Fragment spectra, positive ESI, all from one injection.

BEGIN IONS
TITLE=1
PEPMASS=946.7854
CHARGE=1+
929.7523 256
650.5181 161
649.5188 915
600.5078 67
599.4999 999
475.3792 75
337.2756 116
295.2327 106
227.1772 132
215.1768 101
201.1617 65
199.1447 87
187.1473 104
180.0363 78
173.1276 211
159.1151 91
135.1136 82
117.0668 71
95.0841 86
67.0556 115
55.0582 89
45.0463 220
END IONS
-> Level 3: TG 58:9 | C61H100O6 | [M+NH4]+. Eluted at 9.6 min.
Fragment ions: 187.1473 = C14H19+; 337.2756 = C24H35N+•; 475.3792 = C30H51O4+; 599.4999 = C39H67O4+; 649.5188 = C43H69O4+

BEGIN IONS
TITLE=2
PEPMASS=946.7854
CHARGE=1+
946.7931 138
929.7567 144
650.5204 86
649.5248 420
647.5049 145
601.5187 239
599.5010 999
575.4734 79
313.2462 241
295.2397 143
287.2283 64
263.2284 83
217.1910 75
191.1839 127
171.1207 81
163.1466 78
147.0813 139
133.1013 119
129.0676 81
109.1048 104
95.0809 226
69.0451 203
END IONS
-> Ion formula C61H104NO6+; adduct and structure open. Confidence 0.99. Eluted at 9.7 min.
Fragment ions: 133.1013 = C10H13+; 147.0813 = C10H11O+; 599.5010 = C39H67O4+; 601.5187 = C39H69O4+; 647.5049 = C43H67O4+; 649.5248 = C39H71NO6+•; 929.7567 = C61H101O6+ (NH3 lost); 946.7931 = C61H104NO6+ (precursor)

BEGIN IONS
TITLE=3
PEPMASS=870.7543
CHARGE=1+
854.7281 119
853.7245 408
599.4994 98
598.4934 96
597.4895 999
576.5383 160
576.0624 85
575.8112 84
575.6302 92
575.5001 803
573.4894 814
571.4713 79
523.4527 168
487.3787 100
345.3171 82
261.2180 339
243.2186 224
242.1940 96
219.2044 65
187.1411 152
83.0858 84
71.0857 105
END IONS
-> Ion formula C55H100NO6+; adduct and structure open. Likely class: Glycerolipids. Confidence 1.00. Eluted at 9.8 min.
Fragment ions: 71.0857 = C5H11+; 83.0858 = C6H11+; 487.3787 = C31H51O4+; 523.4527 = C36H59O2+; 571.4713 = C37H63O4+; 573.4894 = C37H65O4+; 575.5001 = C37H67O4+; 597.4895 = C39H65O4+; 853.7245 = C55H97O6+ (NH3 lost)

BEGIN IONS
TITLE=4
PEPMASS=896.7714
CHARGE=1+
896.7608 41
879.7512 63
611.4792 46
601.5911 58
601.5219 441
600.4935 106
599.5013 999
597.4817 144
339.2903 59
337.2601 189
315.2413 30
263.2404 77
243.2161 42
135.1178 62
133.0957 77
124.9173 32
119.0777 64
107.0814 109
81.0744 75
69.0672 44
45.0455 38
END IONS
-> Level 3: TG 54:6 | C57H98O6 | [M+NH4]+. Eluted at 9.8 min.
Fragment ions: 337.2601 = C20H35NO3+•; 339.2903 = C21H39O3+; 599.5013 = C39H67O4+; 601.5911 = C41H77O2+; 896.7608 = C57H102NO6+ (precursor)

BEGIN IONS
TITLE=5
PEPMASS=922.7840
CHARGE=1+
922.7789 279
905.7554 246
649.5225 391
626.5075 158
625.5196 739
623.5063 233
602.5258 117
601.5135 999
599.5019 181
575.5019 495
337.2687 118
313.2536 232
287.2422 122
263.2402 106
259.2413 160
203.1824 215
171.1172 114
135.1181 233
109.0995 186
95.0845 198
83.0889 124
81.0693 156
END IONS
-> Lipid: TG 56:7 (C59H100O6, [M+NH4]+). Eluted at 9.9 min.
Fragment ions: 81.0693 = C6H9+; 95.0845 = C7H11+; 171.1172 = C13H15+; 259.2413 = C19H31+; 313.2536 = C22H33O+; 575.5019 = C37H67O4+; 599.5019 = C39H67O4+; 602.5258 = C39H70O4+•; 625.5196 = C41H69O4+; 905.7554 = C59H101O6+ (NH3 lost); 922.7789 = C59H104NO6+ (precursor)

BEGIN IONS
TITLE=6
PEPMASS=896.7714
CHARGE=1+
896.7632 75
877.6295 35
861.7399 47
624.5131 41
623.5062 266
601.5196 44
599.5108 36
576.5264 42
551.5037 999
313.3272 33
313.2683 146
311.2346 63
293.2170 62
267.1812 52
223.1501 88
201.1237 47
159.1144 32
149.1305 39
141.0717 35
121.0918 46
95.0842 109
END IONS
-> Lipid: TG 54:6 (C57H98O6, [M+NH4]+). Eluted at 10.1 min.
Fragment ions: 267.1812 = C12H27O6+; 551.5037 = C35H67O4+; 601.5196 = C39H69O4+; 896.7632 = C57H102NO6+ (precursor)

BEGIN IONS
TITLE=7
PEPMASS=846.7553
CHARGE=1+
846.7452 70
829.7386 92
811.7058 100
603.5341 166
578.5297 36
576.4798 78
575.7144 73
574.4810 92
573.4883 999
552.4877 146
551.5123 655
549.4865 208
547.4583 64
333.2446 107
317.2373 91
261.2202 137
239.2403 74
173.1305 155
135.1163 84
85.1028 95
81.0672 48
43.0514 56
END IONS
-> Level 3: TG 50:3 | C53H96O6 | [M+NH4]+. Eluted at 10.1 min.
Fragment ions: 135.1163 = C10H15+; 261.2202 = C18H29O+; 333.2446 = C24H31N+•; 549.4865 = C35H65O4+; 573.4883 = C37H65O4+; 574.4810 = C36H64NO4+; 603.5341 = C39H71O4+; 846.7452 = C53H100NO6+ (precursor)

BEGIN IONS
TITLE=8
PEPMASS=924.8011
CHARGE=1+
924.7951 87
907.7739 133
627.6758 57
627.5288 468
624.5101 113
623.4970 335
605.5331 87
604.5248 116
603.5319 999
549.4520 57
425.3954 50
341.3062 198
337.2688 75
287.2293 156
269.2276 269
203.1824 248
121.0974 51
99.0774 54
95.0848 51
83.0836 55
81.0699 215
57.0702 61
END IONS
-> C59H102O6, [M+NH4]+: TG 56:6 or an isomer (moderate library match). Eluted at 10.4 min.
Fragment ions: 341.3062 = C21H41O3+; 603.5319 = C39H71O4+; 924.7951 = C59H106NO6+ (precursor)

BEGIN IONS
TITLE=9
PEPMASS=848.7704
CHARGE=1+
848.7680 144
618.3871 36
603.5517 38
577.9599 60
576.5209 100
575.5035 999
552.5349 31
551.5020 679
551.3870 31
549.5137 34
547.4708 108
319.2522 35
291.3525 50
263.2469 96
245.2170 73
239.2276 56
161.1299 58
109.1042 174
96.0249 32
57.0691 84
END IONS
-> Lipid: TG 50:2 (C53H98O6, [M+NH4]+). Eluted at 10.5 min.
Fragment ions: 57.0691 = C4H9+; 547.4708 = C35H63O4+; 551.5020 = C35H67O4+; 575.5035 = C37H67O4+; 576.5209 = C33H70NO6+; 848.7680 = C53H102NO6+ (precursor)

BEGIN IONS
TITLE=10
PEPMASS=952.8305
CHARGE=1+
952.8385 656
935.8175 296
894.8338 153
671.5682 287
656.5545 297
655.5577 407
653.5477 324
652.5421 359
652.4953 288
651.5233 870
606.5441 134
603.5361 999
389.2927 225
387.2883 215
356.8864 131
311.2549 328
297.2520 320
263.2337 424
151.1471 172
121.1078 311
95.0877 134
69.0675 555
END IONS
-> The ion is best explained as C61H110NO6+. Eluted at 10.7 min.
Fragment ions: 151.1471 = C11H19+; 387.2883 = C25H39O3+; 389.2927 = C24H39NO3+•; 603.5361 = C39H71O4+; 606.5441 = C38H72NO4+; 651.5233 = C42H69NO4+•; 652.5421 = C43H72O4+•; 653.5477 = C43H73O4+; 952.8385 = C61H110NO6+ (precursor)

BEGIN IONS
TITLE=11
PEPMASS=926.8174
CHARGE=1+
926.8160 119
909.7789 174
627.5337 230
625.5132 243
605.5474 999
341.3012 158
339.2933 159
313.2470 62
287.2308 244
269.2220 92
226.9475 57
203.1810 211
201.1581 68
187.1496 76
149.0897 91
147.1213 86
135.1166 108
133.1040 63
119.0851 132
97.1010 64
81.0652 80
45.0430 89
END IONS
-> Ion C59H108NO6+, likely [M+NH4]+ of C59H104O6; structure open. Confidence 0.99. Eluted at 10.7 min.
Fragment ions: 97.1010 = C7H13+; 119.0851 = C9H11+; 135.1166 = C10H15+; 339.2933 = C24H37N+•; 605.5474 = C39H73O4+; 627.5337 = C41H71O4+; 926.8160 = C59H108NO6+ (precursor)

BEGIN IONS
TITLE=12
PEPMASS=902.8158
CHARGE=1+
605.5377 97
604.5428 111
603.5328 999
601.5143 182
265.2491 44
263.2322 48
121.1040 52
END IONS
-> Lipid: TG 54:3 (C57H104O6, [M+NH4]+). Only the total of carbons and double bonds is known. Eluted at 10.8 min.
Fragment ions: 603.5328 = C39H71O4+; 604.5428 = C39H72O4+•

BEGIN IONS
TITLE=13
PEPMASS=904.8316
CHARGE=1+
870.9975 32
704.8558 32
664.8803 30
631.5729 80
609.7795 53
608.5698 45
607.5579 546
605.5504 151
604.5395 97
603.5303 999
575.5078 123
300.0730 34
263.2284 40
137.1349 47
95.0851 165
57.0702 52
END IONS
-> triacylglycerol; TG 54:2; C57H106O6; [M+NH4]+. Sum composition; the individual chains are not resolved. Eluted at 11.3 min.
Fragment ions: 57.0702 = C4H9+; 95.0851 = C7H11+; 605.5504 = C39H73O4+

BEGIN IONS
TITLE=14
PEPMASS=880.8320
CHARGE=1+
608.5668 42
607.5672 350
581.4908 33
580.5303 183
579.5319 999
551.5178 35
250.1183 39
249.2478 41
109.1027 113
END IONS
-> [M+NH4]+ of TG 52:0, C55H106O6 (rule-based lipid annotation). Eluted at 11.6 min.
Fragment ions: 579.5319 = C37H71O4+; 580.5303 = C36H70NO4+; 607.5672 = C39H75O4+

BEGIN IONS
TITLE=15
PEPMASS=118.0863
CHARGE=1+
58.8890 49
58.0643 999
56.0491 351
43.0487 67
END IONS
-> Ion formula C5H12NO2+; adduct and structure open. Confidence 1.00. Eluted at 11.6 min.
Fragment ions: 56.0491 = C3H6N+ (C2H6O2 lost); 58.0643 = C3H8N+ (C2H4O2 lost)

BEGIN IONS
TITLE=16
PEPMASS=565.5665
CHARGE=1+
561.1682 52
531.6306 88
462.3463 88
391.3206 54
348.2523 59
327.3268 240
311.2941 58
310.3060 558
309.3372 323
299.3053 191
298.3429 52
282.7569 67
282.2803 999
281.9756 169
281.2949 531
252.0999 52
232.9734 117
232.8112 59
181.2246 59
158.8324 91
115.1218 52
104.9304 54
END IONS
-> Ion formula C36H73N2O2+; adduct and structure open. Confidence 0.91. Eluted at 11.6 min.
Chance of each structure for C36H72N2O2 [M+H]+: N-[2-(hexadecanoylamino)ethyl]octadecanamide, CCCCCCCCCCCCCCCCCC(=O)NCCNC(=O)CCCCCCCCCCCCCCC 21%; not listed 79%
Fragment ions: 281.2949 = C18H37N2+; 282.2803 = C18H36NO+; 299.3053 = C18H39N2O+; 311.2941 = C20H39O2+; 327.3268 = C21H43O2+

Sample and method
Organism: Mus musculus
Preparation in this study: Plasma lipidomics by CSH column LC-QTOF (Agilent 6530B), positive mode, MS/MS of pooled samples.
Study design: Plasma from NOD mice that progressed to type 1 diabetes or stayed non-diabetic was profiled by metabolomics and lipidomics to find biomarkers of beta-cell destruction and disease progression.
Method: CSH lipidomics, positive mode, MS/MS, Agilent 6530B QTOF
Strain: NOD
Material: plasma
Health: diabetic
Data set: Metabolomics Workbench ST000075 - GNPS - Combined Metabolomics and Lipidomics of Type 1 Diabetes (QTOF)
